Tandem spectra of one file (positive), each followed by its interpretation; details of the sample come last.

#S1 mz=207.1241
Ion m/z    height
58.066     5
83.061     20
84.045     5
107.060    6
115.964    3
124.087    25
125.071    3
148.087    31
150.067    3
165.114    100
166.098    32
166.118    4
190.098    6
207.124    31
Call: Composition C10H15N4O+; not identified further. Eluted at 708 s.
Peak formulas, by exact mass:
m/z 207.124 C10H15N4O+ precursor
m/z 190.098 C10H12N3O+
m/z 166.098 C8H12N3O+
m/z 165.114 C8H13N4+
m/z 148.087 C8H10N3+
m/z 124.087 C6H10N3+
m/z 107.060 C6H7N2+
m/z 84.045 C4H6NO+
m/z 83.061 C4H7N2+
m/z 58.066 C3H8N+

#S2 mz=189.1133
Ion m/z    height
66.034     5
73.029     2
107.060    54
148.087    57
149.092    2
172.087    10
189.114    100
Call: Composition C10H13N4+; not identified further. Eluted at 710 s.
Peak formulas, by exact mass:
m/z 189.114 C10H13N4+ precursor
m/z 172.087 C10H10N3+
m/z 148.087 C8H10N3+
m/z 107.060 C6H7N2+
m/z 66.034 C4H4N+

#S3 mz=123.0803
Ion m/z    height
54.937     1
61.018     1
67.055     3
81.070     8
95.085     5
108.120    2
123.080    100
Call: Likely formula C8H10O ([M+H]+, ion C8H11O+). Eluted at 578 s.
Candidates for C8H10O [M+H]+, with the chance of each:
4-Ethylphenol, CCc1ccc(O)cc1: 0.18
2-Phenylethanol, OCCc1ccccc1: 0.04
2-Ethylphenol, CCc1ccccc1O: 0.03
2-Methylbenzyl alcohol, Cc1ccccc1CO: 0.03
not listed: 0.72
Peak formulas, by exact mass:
m/z 123.080 C8H11O+ precursor
m/z 95.085 C7H11+
m/z 81.070 C6H9+
m/z 67.055 C5H7+

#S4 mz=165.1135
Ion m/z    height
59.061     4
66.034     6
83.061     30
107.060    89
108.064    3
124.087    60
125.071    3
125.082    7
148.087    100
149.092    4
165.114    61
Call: Composition C8H13N4+; not identified further. Eluted at 709 s.
Peak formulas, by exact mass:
m/z 165.114 C8H13N4+ precursor
m/z 148.087 C8H10N3+
m/z 125.082 C5H9N4+
m/z 124.087 C6H10N3+
m/z 107.060 C6H7N2+
m/z 83.061 C4H7N2+
m/z 66.034 C4H4N+
m/z 59.061 C2H7N2+

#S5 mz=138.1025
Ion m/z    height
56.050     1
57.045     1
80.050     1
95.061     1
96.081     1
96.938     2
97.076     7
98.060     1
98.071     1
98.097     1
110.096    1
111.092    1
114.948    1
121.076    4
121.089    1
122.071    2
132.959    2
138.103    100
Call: Composition C7H12N3+; not identified further. Eluted at 710 s.
Peak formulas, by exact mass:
m/z 138.103 C7H12N3+ precursor
m/z 122.071 C6H8N3+
m/z 121.076 C7H9N2+
m/z 111.092 C6H11N2+
m/z 98.097 C6H12N+
m/z 98.071 C4H8N3+
m/z 97.076 C5H9N2+
m/z 96.081 C6H10N+
m/z 95.061 C5H7N2+
m/z 80.050 C5H6N+
m/z 57.045 C2H5N2+
m/z 56.050 C3H6N+

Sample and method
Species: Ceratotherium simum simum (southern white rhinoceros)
Acquired on: Q Exactive
Latitude and longitude as deposited: 32.88 N, 117.23 W
Sex: female
Setting: zoo
Material: feces
Method: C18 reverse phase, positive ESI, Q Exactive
Health: healthy
Extract: methanol-water (1:1)
Dataset: SD Zoo - Rhino fecal samples 2019
